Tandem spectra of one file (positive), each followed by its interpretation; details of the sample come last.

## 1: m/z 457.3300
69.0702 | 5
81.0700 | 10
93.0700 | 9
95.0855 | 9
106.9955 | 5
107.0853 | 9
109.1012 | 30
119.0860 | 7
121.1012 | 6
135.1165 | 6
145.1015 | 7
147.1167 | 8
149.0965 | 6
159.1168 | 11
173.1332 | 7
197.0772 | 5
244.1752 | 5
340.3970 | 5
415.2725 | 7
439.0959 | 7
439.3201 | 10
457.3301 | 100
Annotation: Best ion formula, uncertain: C29H45O4+. Confidence 0.50. Observed at 5.5 min.
Assigned peaks: 69.0702: C5H9+; 81.0700: C6H9+; 93.0700: C7H9+; 95.0855: C7H11+; 107.0853: C8H11+; 109.1012: C8H13+; 119.0860: C9H11+; 121.1012: C9H13+; 135.1165: C10H15+; 145.1015: C11H13+; 147.1167: C11H15+; 149.0965: C10H13O+; 159.1168: C12H15+; 173.1332: C13H17+; 439.3201: C29H43O3+; 457.3301: C29H45O4+ precursor

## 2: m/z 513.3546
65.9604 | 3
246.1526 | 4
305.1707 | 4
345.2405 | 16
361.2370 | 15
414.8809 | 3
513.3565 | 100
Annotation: Ion C30H50NaO5+, likely [M+Na]+ of C30H50O5; structure open. Confidence 0.92. Observed at 5.5 min.
Assigned peaks: 345.2405: C20H34NaO3+; 361.2370: C22H33O4+; 513.3565: C30H50NaO5+ precursor

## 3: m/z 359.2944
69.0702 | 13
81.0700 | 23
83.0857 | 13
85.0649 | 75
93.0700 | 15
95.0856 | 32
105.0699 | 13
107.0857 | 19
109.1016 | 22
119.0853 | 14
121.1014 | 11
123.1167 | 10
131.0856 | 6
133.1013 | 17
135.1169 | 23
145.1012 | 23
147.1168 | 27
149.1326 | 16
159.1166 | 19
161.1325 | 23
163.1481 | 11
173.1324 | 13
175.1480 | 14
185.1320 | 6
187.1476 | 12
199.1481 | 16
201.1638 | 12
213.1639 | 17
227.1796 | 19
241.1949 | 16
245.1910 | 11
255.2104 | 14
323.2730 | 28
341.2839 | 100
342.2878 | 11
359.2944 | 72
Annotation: Composition C24H39O2+; not identified further. Likely class: Steroids and steroid derivatives. Confidence 1.00. Observed at 5.6 min.
Chance of each structure: CC(CCCO)C1CCC2=C3CCC4CC(O)CCC4(C)C3CC(O)C21C as [M+H-H2O]+, p=0.17; 5beta-Cholane-3alpha,7alpha,12alpha,24-tetrol, CC(CCCO)C1CCC2C3C(O)CC4CC(O)CCC4(C)C3CC(O)C12C as [M+H-2H2O]+, p=0.07; something else, p=0.76
Assigned peaks: 69.0702: C5H9+; 81.0700: C6H9+; 83.0857: C6H11+; 85.0649: C5H9O+; 93.0700: C7H9+; 95.0856: C7H11+; 105.0699: C8H9+; 107.0857: C8H11+; 109.1016: C8H13+; 119.0853: C9H11+; 121.1014: C9H13+; 123.1167: C9H15+; 131.0856: C10H11+; 133.1013: C10H13+; 135.1169: C10H15+; 145.1012: C11H13+; 147.1168: C11H15+; 149.1326: C11H17+; 159.1166: C12H15+; 161.1325: C12H17+; 163.1481: C12H19+; 173.1324: C13H17+; 175.1480: C13H19+; 185.1320: C14H17+; 187.1476: C14H19+; 199.1481: C15H19+; 201.1638: C15H21+; 213.1639: C16H21+; 227.1796: C17H23+; 241.1949: C18H25+; 255.2104: C19H27+; 323.2730: C24H35+; 341.2839: C24H37O+; 359.2944: C24H39O2+ precursor

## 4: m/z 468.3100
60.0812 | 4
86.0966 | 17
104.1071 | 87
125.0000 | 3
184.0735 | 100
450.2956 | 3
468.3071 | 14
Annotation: LPC 14:0, C22H47NO7P, [M]+ (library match). Branching and the place of the chain on the backbone are not determined. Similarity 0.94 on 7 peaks. Observed at 5.6 min.
Assigned peaks: 60.0812: C3H10N+; 86.0966: C5H12N+; 104.1071: C5H14NO+; 125.0000: C2H6O4P+; 184.0735: C5H15NO4P+; 468.3071: C22H47NO7P+ precursor

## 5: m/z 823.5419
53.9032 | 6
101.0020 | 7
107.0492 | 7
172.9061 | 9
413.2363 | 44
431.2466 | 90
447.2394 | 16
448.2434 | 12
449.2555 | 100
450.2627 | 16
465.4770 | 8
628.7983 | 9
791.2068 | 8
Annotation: No confident match or formula. Observed at 5.8 min.

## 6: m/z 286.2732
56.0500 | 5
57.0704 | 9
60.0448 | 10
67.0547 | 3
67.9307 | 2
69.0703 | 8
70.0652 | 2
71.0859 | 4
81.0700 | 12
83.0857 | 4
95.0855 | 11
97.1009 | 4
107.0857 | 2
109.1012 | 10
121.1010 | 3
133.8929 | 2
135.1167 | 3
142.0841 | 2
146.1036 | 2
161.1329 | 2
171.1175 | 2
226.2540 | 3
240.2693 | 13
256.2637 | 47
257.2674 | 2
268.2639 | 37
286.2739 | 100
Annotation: Composition C17H36NO2+; not identified further. Confidence 1.00. Observed at 5.8 min.
Assigned peaks: 56.0500: C3H6N+; 57.0704: C4H9+; 60.0448: C2H6NO+; 67.0547: C5H7+; 69.0703: C5H9+; 70.0652: C4H8N+; 71.0859: C5H11+; 81.0700: C6H9+; 83.0857: C6H11+; 95.0855: C7H11+; 97.1009: C7H13+; 107.0857: C8H11+; 109.1012: C8H13+; 121.1010: C9H13+; 135.1167: C10H15+; 240.2693: C16H34N+; 256.2637: C16H34NO+; 268.2639: C17H34NO+; 286.2739: C17H36NO2+ precursor

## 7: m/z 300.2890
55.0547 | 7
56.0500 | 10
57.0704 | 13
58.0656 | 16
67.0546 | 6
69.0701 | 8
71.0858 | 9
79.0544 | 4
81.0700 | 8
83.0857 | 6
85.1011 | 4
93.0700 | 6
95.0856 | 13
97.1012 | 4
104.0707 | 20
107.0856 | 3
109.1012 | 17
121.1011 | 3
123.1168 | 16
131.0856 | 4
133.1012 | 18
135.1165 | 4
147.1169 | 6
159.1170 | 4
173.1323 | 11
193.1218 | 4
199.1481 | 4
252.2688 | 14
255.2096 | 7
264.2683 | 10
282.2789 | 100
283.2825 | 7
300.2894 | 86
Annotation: Ion C18H38NO2+, likely [M+H]+ of C18H37NO2; structure open. Confidence 0.87. Observed at 5.8 min.
Chance of each structure for C18H37NO2 [M+H]+: 1-[(2S,3R)-3-(hydroxymethyl)aziridin-2-yl]pentadecan-1-ol, CCCCCCCCCCCCCCC(O)C1NC1CO, p=0.10; 5-hydroxy,3E-sphingosine, CCCCCCCCCCCCCC(O)C=CC(N)CO, p=0.04; Pachastrissamine, CCCCCCCCCCCCCCC1OCC(N)C1O, p=0.03; 2-amino-2-[(2S,3R)-3-tetradecyloxiran-2-yl]ethanol, CCCCCCCCCCCCCCC1OC1C(N)CO, p=0.03; something else, p=0.80
Assigned peaks: 55.0547: C4H7+; 56.0500: C3H6N+; 57.0704: C4H9+; 58.0656: C3H8N+; 67.0546: C5H7+; 69.0701: C5H9+; 71.0858: C5H11+; 79.0544: C6H7+; 81.0700: C6H9+; 83.0857: C6H11+; 93.0700: C7H9+; 95.0856: C7H11+; 97.1012: C7H13+; 104.0707: C4H10NO2+; 109.1012: C8H13+; 123.1168: C9H15+; 133.1012: C10H13+; 147.1169: C11H15+; 252.2688: C17H34N+; 264.2683: C18H34N+; 282.2789: C18H36NO+; 300.2894: C18H38NO2+ precursor

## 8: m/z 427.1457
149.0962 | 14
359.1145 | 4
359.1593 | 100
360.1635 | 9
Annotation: No confident match or formula. Observed at 6.1 min.

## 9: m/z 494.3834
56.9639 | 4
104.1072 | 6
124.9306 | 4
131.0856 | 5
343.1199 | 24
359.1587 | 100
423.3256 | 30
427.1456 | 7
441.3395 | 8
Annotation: Unknown. Observed at 6.1 min.

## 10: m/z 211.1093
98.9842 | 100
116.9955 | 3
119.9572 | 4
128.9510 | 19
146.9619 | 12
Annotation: Ion C8H20O4P+, likely [M+H]+ of C8H19O4P; structure open. Confidence 0.97. Observed at 6.2 min.
Chance of each structure for C8H19O4P [M+H]+: Di-n-butyl phosphate, CCCCOP(=O)(O)OCCCC, p=0.28; Octyl dihydrogen phosphate, CCCCCCCCOP(=O)(O)O, p=0.03; something else, p=0.69
Assigned peaks: 98.9842: H4O4P+

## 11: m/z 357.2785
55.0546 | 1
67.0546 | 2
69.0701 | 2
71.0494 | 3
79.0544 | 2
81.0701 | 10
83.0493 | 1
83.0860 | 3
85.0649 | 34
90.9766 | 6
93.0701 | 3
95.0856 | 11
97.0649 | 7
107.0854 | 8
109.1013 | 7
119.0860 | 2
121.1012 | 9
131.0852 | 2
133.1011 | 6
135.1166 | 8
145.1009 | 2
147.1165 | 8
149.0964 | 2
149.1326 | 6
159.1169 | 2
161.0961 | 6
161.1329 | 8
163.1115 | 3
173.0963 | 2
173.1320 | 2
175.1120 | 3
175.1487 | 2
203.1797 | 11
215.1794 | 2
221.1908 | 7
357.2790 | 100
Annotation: Composition C24H37O2+; not identified further. Confidence 0.99. Observed at 6.6 min.
Assigned peaks: 55.0546: C4H7+; 67.0546: C5H7+; 69.0701: C5H9+; 71.0494: C4H7O+; 79.0544: C6H7+; 81.0701: C6H9+; 83.0493: C5H7O+; 83.0860: C6H11+; 85.0649: C5H9O+; 93.0701: C7H9+; 95.0856: C7H11+; 97.0649: C6H9O+; 107.0854: C8H11+; 109.1013: C8H13+; 119.0860: C9H11+; 121.1012: C9H13+; 131.0852: C10H11+; 133.1011: C10H13+; 135.1166: C10H15+; 145.1009: C11H13+; 147.1165: C11H15+; 149.0964: C10H13O+; 149.1326: C11H17+; 159.1169: C12H15+; 161.0961: C11H13O+; 161.1329: C12H17+; 163.1115: C11H15O+; 173.0963: C12H13O+; 173.1320: C13H17+; 175.1120: C12H15O+; 175.1487: C13H19+; 203.1797: C15H23+; 215.1794: C16H23+; 221.1908: C15H25O+; 357.2790: C24H37O2+ precursor

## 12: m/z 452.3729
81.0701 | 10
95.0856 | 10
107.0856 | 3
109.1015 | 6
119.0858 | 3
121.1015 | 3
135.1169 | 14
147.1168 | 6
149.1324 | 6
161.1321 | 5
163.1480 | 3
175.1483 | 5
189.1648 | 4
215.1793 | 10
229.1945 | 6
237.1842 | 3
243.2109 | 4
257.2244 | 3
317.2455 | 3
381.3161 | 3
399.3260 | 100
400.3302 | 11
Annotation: Ion C27H50NO4+, likely [M+NH4]+ of C27H46O4; structure open. Likely class: Steroids and steroid derivatives. Confidence 0.91. Observed at 6.8 min.
Chance of each structure for C27H46O4 [M+NH4]+: 3beta,7beta-Dihydroxy-5beta-cholestan-26-oic acid, CC(CCCC(C)C1CCC2C3C(O)CC4CC(O)CCC4(C)C3CCC12C)C(=O)O, p=0.29; 3beta,12alpha-Dihydroxy-5beta-cholestan-26-oic acid, CC(CCCC(C)C1CCC2C3CCC4CC(O)CCC4(C)C3CC(O)C12C)C(=O)O, p=0.10; something else, p=0.61
Assigned peaks: 81.0701: C6H9+; 95.0856: C7H11+; 109.1015: C8H13+; 135.1169: C10H15+; 147.1168: C11H15+; 149.1324: C11H17+; 161.1321: C12H17+; 175.1483: C13H19+; 215.1793: C16H23+; 229.1945: C17H25+; 243.2109: C18H27+; 399.3260: C27H43O2+

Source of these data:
Organism or sample type: Rattus norvegicus
Acquired on: Q Exactive
Preparation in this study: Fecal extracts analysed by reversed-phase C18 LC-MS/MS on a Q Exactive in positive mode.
Setting: chronic disruption of rhythms
Treatment: prebiotic diet
Material: feces
Study: ONR Primary - Rat - fecal
Accession: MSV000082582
